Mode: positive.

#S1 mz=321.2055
strong (>30%): 171.1380 [C10H19O2+] 321.2050 [precursor]
medium (5-30%): 79.0548 [C6H7+] 81.0705 [C6H9+] 83.0498 [C5H7O+] 91.0547 [C7H7+] 93.0704 [C7H9+] 95.0860 [C7H11+] 105.0703 [C8H9+] 107.0859 [C8H11+] 111.0445 [C6H7O2+] 119.0857 [C9H11+] 121.1015 [C9H13+] 133.1012 [C10H13+] 145.1012 [C11H13+] 163.1117 [C11H15O+] 191.1067 [C12H15O2+] 303.2162
Interpretation: Level 4: C19H29O4+. RT 10.7 min.

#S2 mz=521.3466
strong (>30%): 79.0549 [C6H7+] 81.0705 [C6H9+] 83.0861 [C6H11+] 91.0548 [C7H7+] 93.0704 [C7H9+] 95.0861 [C7H11+] 97.1017 [C7H13+] 105.0703 [C8H9+] 107.0859 [C8H11+] 119.0858 [C9H11+] 125.0963 [C8H13O+] 133.1013 [C10H13+] 189.1123 [C9H17O4+] 227.1276 [C12H19O4+] 241.1949 [C18H25+] 245.1383 [C12H21O5+] 259.2058 [C18H27O+] 277.2164 [C18H29O2+]
Interpretation: Ion formula C30H49O7+; adduct and structure open. Likely class: Fatty Acyls. (p = 0.98). RT 10.9 min.

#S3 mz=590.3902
strong (>30%): 81.0706 [C6H9+] 83.0863 [C6H11+] 91.0550 [C7H7+] 93.0704 [C7H9+] 95.0861 [C7H11+] 97.1017 [C7H13+] 107.0860 [C8H11+] 109.1016 [C8H13+] 125.0962 [C8H13O+] 135.0807 [C9H11O+] 189.1126 [C9H17O4+] 227.1278 [C12H19O4+] 228.1315 245.1387 [C12H21O5+] 400.2415 409.2562
medium (5-30%): 119.0861 [C9H11+] 351.2137
Interpretation: Likely formula C30H52O10 ([M+NH4]+, ion C30H56NO10+). (p = 0.94). RT 10.9 min.

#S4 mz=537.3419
strong (>30%): 79.0549 [C6H7+] 81.0705 [C6H9+] 83.0861 [C6H11+] 97.1017 [C7H13+] 107.0859 [C8H11+] 125.0963 [C8H13O+] 189.1122 [C9H17O4+] 227.1277 [C12H19O4+] 277.2160 [C18H29O2+] 281.0995
medium (5-30%): 93.0704 [C7H9+] 95.0860 [C7H11+] 109.1015 [C8H13+] 153.0911 [C9H13O2+] 170.1539 195.0628 245.1382 [C12H21O5+] 367.1360
Interpretation: Ion formula C30H49O8+; adduct and structure open. (p = 0.93). RT 11.0 min.

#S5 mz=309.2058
strong (>30%): 113.0600 [C6H9O2+] 114.0633 292.1976
medium (5-30%): 79.0548 [C6H7+] 81.0705 [C6H9+] 83.0861 [C6H11+] 85.0654 [C5H9O+] 91.0547 [C7H7+] 93.0704 [C7H9+] 95.0496 [C6H7O+] 95.0860 [C7H11+] 96.0530 105.0702 [C8H9+] 107.0859 [C8H11+] 109.0650 [C7H9O+] 109.1015 [C8H13+] 274.1881 292.2282
Interpretation: Ion formula C18H29O4+; adduct and structure open. (p = 0.96). RT 11.1 min.

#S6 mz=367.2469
strong (>30%): 79.0548 [C6H7+] 81.0704 [C6H9+] 83.0861 [C6H11+] 91.0547 [C7H7+] 93.0704 [C7H9+] 95.0860 [C7H11+] 97.1016 [C7H13+] 105.0702 [C8H9+] 107.0859 [C8H11+] 109.1015 [C8H13+] 119.0858 [C9H11+] 121.1014 [C9H13+] 125.0962 [C8H13O+] 151.1117 [C10H15O+] 189.1121 [C9H17O4+] 277.2159 [C18H29O2+]
medium (5-30%): 71.0862 [C5H11+] 95.0496 [C6H7O+]
Interpretation: Ion formula C21H35O5+; adduct and structure open. (p = 0.98). RT 11.1 min.

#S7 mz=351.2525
strong (>30%): 79.0548 [C6H7+] 81.0705 [C6H9+] 91.0547 [C7H7+] 93.0703 [C7H9+] 95.0860 [C7H11+] 105.0702 [C8H9+] 107.0858 [C8H11+] 109.1015 [C8H13+] 119.0857 [C9H11+] 121.1013 [C9H13+] 131.0856 [C10H11+] 135.1168 [C10H15+] 261.2212 [C18H29O+]
medium (5-30%): 83.0861 [C6H11+] 133.1012 [C10H13+] 145.1011 [C11H13+] 147.1168 [C11H15+] 149.1325 [C11H17+]
Interpretation: Ion formula C21H35O4+; adduct and structure open. (p = 0.99). RT 11.2 min.

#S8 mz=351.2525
strong (>30%): 79.0548 [C6H7+] 81.0705 [C6H9+] 91.0547 [C7H7+] 93.0704 [C7H9+] 95.0860 [C7H11+] 105.0702 [C8H9+] 107.0859 [C8H11+] 109.1015 [C8H13+] 119.0857 [C9H11+] 121.1013 [C9H13+] 131.0857 [C10H11+] 133.1013 [C10H13+] 135.1169 [C10H15+] 145.1012 [C11H13+] 261.2176
medium (5-30%): 83.0861 [C6H11+] 147.1169 [C11H15+] 279.1954 [C17H27O3+]
Interpretation: Ion formula C21H35O4+; adduct and structure open. (p = 1.00). RT 11.3 min.

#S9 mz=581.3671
strong (>30%): 79.0549 [C6H7+] 81.0705 [C6H9+] 83.0862 [C6H11+] 93.0704 [C7H9+] 97.1017 [C7H13+] 107.0859 [C8H11+] 109.1015 [C8H13+] 125.0963 [C8H13O+] 189.1122 [C9H17O4+] 227.1280 [C12H19O4+] 228.1313 370.2309 440.2733
medium (5-30%): 95.0859 [C7H11+] 98.1050 126.0997 394.2242 564.3651
Interpretation: Ion formula C32H53O9+; adduct and structure open. (p = 0.99). RT 11.4 min.

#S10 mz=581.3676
strong (>30%): 79.0549 [C6H7+] 81.0705 [C6H9+] 83.0862 [C6H11+] 93.0704 [C7H9+] 97.1017 [C7H13+] 107.0859 [C8H11+] 125.0963 [C8H13O+] 126.0997 189.1125 [C9H17O4+] 227.1278 [C12H19O4+] 228.1313 370.2307 440.2728
medium (5-30%): 98.1050 109.1017 [C8H13+] 394.2260 394.2670 564.3623
Interpretation: Ion formula C32H53O9+; adduct and structure open. (p = 0.99). RT 11.4 min.

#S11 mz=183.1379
strong (>30%): 81.0705 [C6H9+] 95.0860 [C7H11+] 165.0910
medium (5-30%): 79.0548 [C6H7+] 81.0341 [C5H5O+] 83.0861 [C6H11+] 93.0704 [C7H9+] 95.0496 [C6H7O+] 105.0339 109.0651 [C7H9O+] 109.1015 [C8H13+] 113.9639 118.9676 123.0806 [C8H11O+] 123.1170 [C9H15+] 137.1325 [C10H17+] 147.1168 [C11H15+] 165.1275 [C11H17O+]
Interpretation: Ion formula C11H19O2+; adduct and structure open. (p = 1.00). RT 11.6 min.

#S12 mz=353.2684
strong (>30%): 79.0548 [C6H7+] 81.0705 [C6H9+] 93.0703 [C7H9+] 95.0860 [C7H11+] 107.0858 [C8H11+] 109.1015 [C8H13+] 121.1013 [C9H13+] 131.0856 [C10H11+] 135.1168 [C10H15+] 149.1325 [C11H17+] 243.2106 [C18H27+] 261.2211 [C18H29O+]
medium (5-30%): 91.0547 [C7H7+] 105.0702 [C8H9+] 145.1012 [C11H13+] 159.1168 [C12H15+] 163.1480 [C12H19+] 173.1325 [C13H17+]
Interpretation: Lipid MG 18:3 (C21H36O4, [M+H]+); chains and positions are not fixed. (p = 0.93). RT 11.7 min.

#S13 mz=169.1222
strong (>30%): 81.0705 [C6H9+] 91.0547 [C7H7+] 105.0703 [C8H9+] 107.0859 [C8H11+] 109.1015 [C8H13+] 133.1013 [C10H13+] 151.1118 [C10H15O+]
medium (5-30%): 71.0498 [C4H7O+] 79.0548 [C6H7+] 83.0497 [C5H7O+] 85.0654 [C5H9O+] 93.0704 [C7H9+] 95.0860 [C7H11+] 109.0651 [C7H9O+] 123.1170 [C9H15+] 169.1222 [precursor]
weak (<5%): 95.0496 123.0807 [C8H11O+]
Interpretation: Likely formula C10H16O2 ([M+H]+, ion C10H17O2+). Likely class: Lactones. (p = 0.92). RT 11.9 min.

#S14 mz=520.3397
strong (>30%): 184.0733 [C5H15NO4P+]
medium (5-30%): 86.0970 [C5H12N+] 125.0000 [C2H6O4P+] 185.0768
weak (<5%): 87.1002
Interpretation: lysophosphatidylcholine; LPC 18:2; C26H50NO7P; [M+H]+. RT 12.0 min.

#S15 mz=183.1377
strong (>30%): 81.0705 [C6H9+] 105.0703 [C8H9+] 119.0858 [C9H11+] 121.1014 [C9H13+] 123.1170 [C9H15+] 147.1168 [C11H15+] 165.1275 [C11H17O+]
medium (5-30%): 79.0548 [C6H7+] 83.0497 [C5H7O+] 83.0861 [C6H11+] 85.0654 [C5H9O+] 91.0547 [C7H7+] 93.0704 [C7H9+] 95.0860 [C7H11+] 107.0859 [C8H11+] 109.0651 [C7H9O+] 113.9640 123.0807 [C8H11O+]
Interpretation: Ion formula C11H19O2+; adduct and structure open. (p = 1.00). RT 12.1 min.

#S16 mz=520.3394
strong (>30%): 184.0733 [C5H15NO4P+]
medium (5-30%): 86.0970 [C5H12N+] 125.0000 [C2H6O4P+] 185.0769
weak (<5%): 87.1002
Interpretation: [M+H]+ of LPC 18:2, C26H50NO7P (rule-based lipid annotation). RT 12.1 min.

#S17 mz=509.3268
strong (>30%): 81.0705 [C6H9+] 83.0497 [C5H7O+] 93.0704 [C7H9+] 95.0860 [C7H11+] 105.0702 [C8H9+] 107.0859 [C8H11+] 109.1015 [C8H13+] 119.0857 [C9H11+] 121.0651 [C8H9O+] 121.1013 [C9H13+] 123.0807 [C8H11O+] 133.1013 [C10H13+] 145.1012 [C11H13+] 149.0961 [C10H13O+] 159.1167 [C12H15+] 163.1117 173.1324 [C13H17+] 187.1119
Interpretation: Level 3: related to the [M+H]+ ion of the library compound, C#CCOC(=O)C1(C)CCC2(C)CCC3(C)C(=C2C1)CC(=O)C1C2(C)CCC(OC(C)=O)C(C)(C)C2CCC13C, with -C3H6 (-42.0470 Da). That gives C32H44O5 ([M+H]+). The formula is firmer than the structure. RT 12.1 min.

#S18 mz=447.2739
strong (>30%): 81.0705 [C6H9+] 91.0548 [C7H7+] 93.0704 [C7H9+] 95.0497 [C6H7O+] 95.0861 [C7H11+] 99.0809 [C6H11O+] 105.0703 [C8H9+] 107.0859 [C8H11+] 109.0652 [C7H9O+] 109.1016 [C8H13+] 119.0859 [C9H11+] 121.0653 [C8H9O+] 123.0806 [C8H11O+] 127.0392 [C6H7O3+] 131.0859 [C10H11+] 133.1012 [C10H13+] 145.1013 [C11H13+] 161.0960 [C11H13O+]
Interpretation: Tentative composition C26H39O6+. (p = 0.86). RT 12.1 min.

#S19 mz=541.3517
strong (>30%): 81.0705 [C6H9+] 83.0497 [C5H7O+] 93.0703 [C7H9+] 95.0860 [C7H11+] 105.0702 [C8H9+] 107.0858 [C8H11+] 119.0857 [C9H11+] 121.0650 [C8H9O+] 121.1013 [C9H13+] 123.0806 [C8H11O+] 125.0962 [C8H13O+] 127.0391 [C6H7O3+] 133.1012 [C10H13+] 141.0910 [C8H13O2+] 145.1011 [C11H13+] 163.1117 [C11H15O+] 187.1117 [C13H15O+] 189.1273 [C13H17O+]
Interpretation: Likely formula C33H48O6 ([M+H]+, ion C33H49O6+). (p = 0.74). RT 12.2 min.
Chance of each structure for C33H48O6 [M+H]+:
  Leptomycin, CCC(C=CC1OC(=O)C=CC1C)=CC(C)CC=CC(C)=CC(C)C(=O)C(C)C(O)C(C)CC(C)=CC(=O)O: 19%
  not listed: 81%

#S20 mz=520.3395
strong (>30%): 86.0969 [C5H12N+] 104.1073 [C5H14NO+] 184.0733 [C5H15NO4P+]
medium (5-30%): 87.1002 105.1106 124.9999 [C2H6O4P+] 185.0768 503.3327
Interpretation: Lipid: LPC 18:2 (C26H50NO7P, [M+H]+). RT 12.2 min.

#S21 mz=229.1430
strong (>30%): 109.1015 [C8H13+] 229.1426 [precursor]
medium (5-30%): 81.0705 [C6H9+] 83.0861 [C6H11+] 91.0547 [C7H7+] 95.0860 [C7H11+] 119.0857 [C9H11+] 137.0961 [C9H13O+] 155.1066 [C9H15O2+] 173.1174 [C9H17O3+]
weak (<5%): 71.0498 93.0703 111.0807
Interpretation: Likely formula C12H20O4 ([M+H]+, ion C12H21O4+). (p = 0.92). RT 12.2 min.

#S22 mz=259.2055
strong (>30%): 105.0703 [C8H9+] 117.0701 [C9H9+] 131.0857 [C10H11+] 143.0856 [C11H11+] 147.1168 [C11H15+] 161.1325 [C12H17+] 173.1325 [C13H17+] 185.1325 [C14H17+] 199.1481 [C15H19+] 241.1950 [C18H25+] 259.2057 [precursor]
medium (5-30%): 91.0547 [C7H7+] 119.0857 [C9H11+] 129.0700 [C10H9+] 145.1012 [C11H13+] 157.1012 [C12H13+] 171.1168 [C13H15+] 189.1274 [C13H17O+]
Interpretation: Ion formula C18H27O+; adduct and structure open. (p = 1.00). RT 12.5 min.

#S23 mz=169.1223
strong (>30%): 71.0134 [C3H3O2+] 81.0705 [C6H9+] 113.0600 [C6H9O2+] 169.1223 [precursor]
medium (5-30%): 71.0498 [C4H7O+] 79.0548 [C6H7+] 81.0341 [C5H5O+] 83.0861 [C6H11+] 95.0860 [C7H11+] 99.0445 [C5H7O2+] 105.0702 [C8H9+] 107.0859 [C8H11+] 109.0651 [C7H9O+] 109.1015 [C8H13+] 123.0805 [C8H11O+] 127.0754 [C7H11O2+] 133.1012 [C10H13+]
weak (<5%): 95.0495 [C6H7O+]
Interpretation: Likely formula C10H16O2 ([M+H]+, ion C10H17O2+). (p = 0.98). RT 12.8 min.

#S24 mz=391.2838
strong (>30%): 71.0862 [C5H11+] 275.2005 [C18H27O2+] 391.2854 [precursor]
medium (5-30%): 81.0705 [C6H9+] 91.0548 [C7H7+] 93.0703 [C7H9+] 95.0860 [C7H11+] 99.0809 [C6H11O+] 109.0287 [C6H5O2+] 109.1016 [C8H13+] 119.0857 [C9H11+] 149.0233 [C8H5O3+] 177.1274 [C12H17O+] 179.1066 [C11H15O2+] 249.1848 [C16H25O2+] 257.1894 289.2159 [C19H29O2+] 373.2725
Interpretation: Ion formula C24H39O4+; adduct and structure open. (p = 0.98). RT 12.8 min.

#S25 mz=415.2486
strong (>30%): 81.0704 [C6H9+] 91.0547 [C7H7+] 93.0703 [C7H9+] 95.0496 [C6H7O+] 95.0860 [C7H11+] 105.0702 [C8H9+] 107.0858 [C8H11+] 109.0651 [C7H9O+] 109.1015 [C8H13+] 119.0857 [C9H11+] 121.0650 [C8H9O+] 121.1013 [C9H13+] 123.0806 [C8H11O+] 133.1012 [C10H13+] 143.0855 [C11H11+] 145.1011 [C11H13+] 161.0960 [C11H13O+] 173.1324
Interpretation: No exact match. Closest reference: Atranone B, COC1=C(C(C)C)C2CC=C(C)C3OC(C)(O)C4C(=O)OC(=C(C)CCC2(C)OC1=O)C34 ([M+H]+ 447.2377), shifted by -31.9898 (-O2). That gives C25H34O5 ([M+H]+). The scaffold is a hypothesis. RT 13.0 min.

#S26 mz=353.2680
strong (>30%): 79.0548 [C6H7+] 81.0704 [C6H9+] 93.0703 [C7H9+] 95.0860 [C7H11+] 107.0858 [C8H11+] 109.1014 [C8H13+] 121.1013 [C9H13+] 135.1168 [C10H15+] 243.2105 [C18H27+] 261.2211 [C18H29O+] 353.2674 [precursor]
medium (5-30%): 91.0547 [C7H7+] 123.1169 [C9H15+] 131.0856 [C10H11+] 145.1011 [C11H13+] 149.1324 [C11H17+] 159.1167 [C12H15+] 173.1324 [C13H17+]
Interpretation: Lipid MG 18:3 (C21H36O4, [M+H]+); chains and positions are not fixed. (p = 0.93). RT 13.0 min.

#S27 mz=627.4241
strong (>30%): 81.0705 [C6H9+] 93.0703 [C7H9+] 95.0860 [C7H11+] 99.0809 105.0702 [C8H9+] 107.0859 [C8H11+] 109.1015 [C8H13+] 119.0857 [C9H11+] 121.1014 [C9H13+] 123.1170 [C9H15+] 133.1013 [C10H13+] 137.0961 145.1012 [C11H13+] 161.0961 [C11H13O+]
medium (5-30%): 95.0497 [C6H7O+] 109.0652 [C7H9O+] 131.0857 [C10H11+] 173.1324 [C13H17+]
Interpretation: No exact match. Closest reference: carbenoxolone, CC1(C(=O)O)CCC2(C)CCC3(C)C(=CC(=O)C4C5(C)CCC(OC(=O)CCC(=O)O)C(C)(C)C5CCC43C)C2C1 ([M+H]+ 571.3629), shifted by +56.0626 (+C4H8). Formula C38H58O7, [M+H]+. The scaffold is a hypothesis. RT 13.4 min.

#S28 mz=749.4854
strong (>30%): 107.0859 [C8H11+] 123.0806 [C8H11O+] 125.0962 [C8H13O+] 149.0961 [C10H13O+] 153.0909 [C9H13O2+]
medium (5-30%): 81.0704 [C6H9+] 83.0861 [C6H11+] 93.0704 [C7H9+] 95.0859 [C7H11+] 109.0651 [C7H9O+] 109.1014 [C8H13+] 119.0859 [C9H11+] 121.1014 [C9H13+] 133.1010 [C10H13+] 135.0805 [C9H11O+] 137.0960 [C9H13O+] 171.1015 [C9H15O3+] 247.1691 [C16H23O2+]
Interpretation: Ion formula C42H69O11+; adduct and structure open. (p = 0.96). RT 13.4 min.

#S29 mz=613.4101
strong (>30%): 79.0548 [C6H7+] 81.0705 [C6H9+] 91.0547 [C7H7+] 93.0704 [C7H9+] 95.0860 [C7H11+] 99.0808 105.0703 [C8H9+] 107.0859 [C8H11+] 109.1015 [C8H13+] 119.0857 [C9H11+] 121.1014 [C9H13+] 123.0806 [C8H11O+] 131.0856 [C10H11+] 133.1012 [C10H13+] 137.0961 [C9H13O+] 145.1012 [C11H13+] 173.1323 [C13H17+]
medium (5-30%): 147.1168 [C11H15+]
Interpretation: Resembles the [M+H]+ spectrum of carbenoxolone (CC1(C(=O)O)CCC2(C)CCC3(C)C(=CC(=O)C4C5(C)CCC(OC(=O)CCC(=O)O)C(C)(C)C5CCC43C)C2C1, m/z 571.3629); the precursor differs by +C3H6. That gives C37H56O7 ([M+H]+). The link is tentative. RT 13.4 min.

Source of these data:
Acquired on: Q Exactive
Study design: Streptomyces scabiei 87.22 was grown on three media (modified MYM, YMS and OBA) and extracted with ethyl acetate. Medium-only controls were run alongside cultures to separate strain metabolites from medium background.
Extract: ethyl acetate
Medium: OBA agar
Run type: medium control
Dataset: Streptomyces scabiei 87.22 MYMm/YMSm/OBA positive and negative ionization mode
Tags: plant pathogen Streptomyces scabiei
